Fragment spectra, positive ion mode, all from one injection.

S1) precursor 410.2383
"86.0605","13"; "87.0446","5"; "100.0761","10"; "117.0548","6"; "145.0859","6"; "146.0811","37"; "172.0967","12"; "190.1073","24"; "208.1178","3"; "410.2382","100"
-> The ion is best explained as C18H36NO9+. tR 4.9 min.
Assigned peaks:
410.2382 C18H36NO9+ precursor
208.1178 C8H18NO5+
190.1073 C8H16NO4+
172.0967 C8H14NO3+
146.0811 C6H12NO3+
145.0859 C7H13O3+
117.0548 C5H9O3+
100.0761 C5H10NO+
87.0446 C4H7O2+
86.0605 C4H8NO+

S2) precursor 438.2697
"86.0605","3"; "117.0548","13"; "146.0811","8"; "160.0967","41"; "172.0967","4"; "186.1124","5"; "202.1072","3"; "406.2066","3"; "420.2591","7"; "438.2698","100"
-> Formula only (level 4): ion C20H40NO9+; adduct uncertain. tR 4.9 min.
Assigned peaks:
438.2698 C20H40NO9+ precursor
420.2591 C20H38NO8+
202.1072 C9H16NO4+
186.1124 C9H16NO3+
172.0967 C8H14NO3+
160.0967 C7H14NO3+
146.0811 C6H12NO3+
117.0548 C5H9O3+
86.0605 C4H8NO+

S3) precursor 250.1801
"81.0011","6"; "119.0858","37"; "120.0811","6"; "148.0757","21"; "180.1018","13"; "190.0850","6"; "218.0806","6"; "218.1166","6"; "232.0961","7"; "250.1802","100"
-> Ion C15H24NO2+, likely [M+H]+ of C15H23NO2; structure open. Estimated probability 0.98. tR 4.9 min.
Assigned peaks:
250.1802 C15H24NO2+ precursor
180.1018 C10H14NO2+
148.0757 C9H10NO+
120.0811 C8H10N+
119.0858 C9H11+

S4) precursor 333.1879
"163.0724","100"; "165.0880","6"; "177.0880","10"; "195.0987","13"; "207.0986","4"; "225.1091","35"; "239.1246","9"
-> Ion C12H25N6O5+, likely [M+H]+ of C12H24N6O5; structure open. Estimated probability 0.98. tR 4.9 min.
Assigned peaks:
239.1246 C9H15N6O2+
207.0986 C7H15N2O5+
195.0987 C6H15N2O5+
Structure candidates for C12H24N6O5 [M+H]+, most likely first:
47% COCN(COC)c1nc(NCO)nc(N(COC)COC)n1
30% COCNc1nc(N(CO)COC)nc(N(COC)COC)n1
23% other

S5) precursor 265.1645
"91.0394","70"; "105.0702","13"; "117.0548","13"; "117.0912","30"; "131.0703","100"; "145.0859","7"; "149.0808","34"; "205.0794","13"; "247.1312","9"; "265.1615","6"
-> Ion C12H25O6+, likely [M+H]+ of C12H24O6; structure open. Estimated probability 0.97. tR 4.9 min.
Assigned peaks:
149.0808 C6H13O4+
145.0859 C7H13O3+
131.0703 C6H11O3+
117.0912 C6H13O2+
117.0548 C5H9O3+
105.0702 C8H9+
91.0394 C3H7O3+

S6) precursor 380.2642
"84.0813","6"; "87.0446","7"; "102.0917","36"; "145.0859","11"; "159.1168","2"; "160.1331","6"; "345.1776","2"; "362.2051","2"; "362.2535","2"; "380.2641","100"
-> Ion formula probably C18H38NO7+. Estimated probability 0.77. tR 5.0 min.
Assigned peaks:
380.2641 C18H38NO7+ precursor
362.2535 C18H36NO6+
160.1331 C8H18NO2+
159.1168 C12H15+
145.0859 C7H13O3+
102.0917 C5H12NO+
87.0446 C4H7O2+
84.0813 C5H10N+

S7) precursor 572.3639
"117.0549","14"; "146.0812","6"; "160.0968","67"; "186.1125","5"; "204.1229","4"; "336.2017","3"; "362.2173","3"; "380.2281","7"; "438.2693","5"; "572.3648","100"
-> Level 4: C26H54NO12+. tR 5.0 min.
Assigned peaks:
572.3648 C26H54NO12+ precursor
438.2693 C20H40NO9+
380.2281 C17H34NO8+
336.2017 C15H30NO7+
204.1229 C9H18NO4+
186.1125 C9H16NO3+
160.0968 C7H14NO3+
146.0812 C6H12NO3+
117.0549 C5H9O3+

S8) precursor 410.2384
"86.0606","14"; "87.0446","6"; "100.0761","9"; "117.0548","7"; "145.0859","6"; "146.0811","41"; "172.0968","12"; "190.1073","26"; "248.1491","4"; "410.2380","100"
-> The ion is best explained as C18H36NO9+. tR 5.0 min.
Assigned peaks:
410.2380 C18H36NO9+ precursor
248.1491 C11H22NO5+
190.1073 C8H16NO4+
172.0968 C8H14NO3+
146.0811 C6H12NO3+
145.0859 C7H13O3+
117.0548 C5H9O3+
100.0761 C5H10NO+
87.0446 C4H7O2+
86.0606 C4H8NO+

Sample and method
Source given for the study: environmental samples
Instrument: Q Exactive
Preparation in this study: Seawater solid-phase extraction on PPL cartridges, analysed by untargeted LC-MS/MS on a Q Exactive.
Sample: material: coastal sea water DOM; extract: PPL solid-phase extraction
Data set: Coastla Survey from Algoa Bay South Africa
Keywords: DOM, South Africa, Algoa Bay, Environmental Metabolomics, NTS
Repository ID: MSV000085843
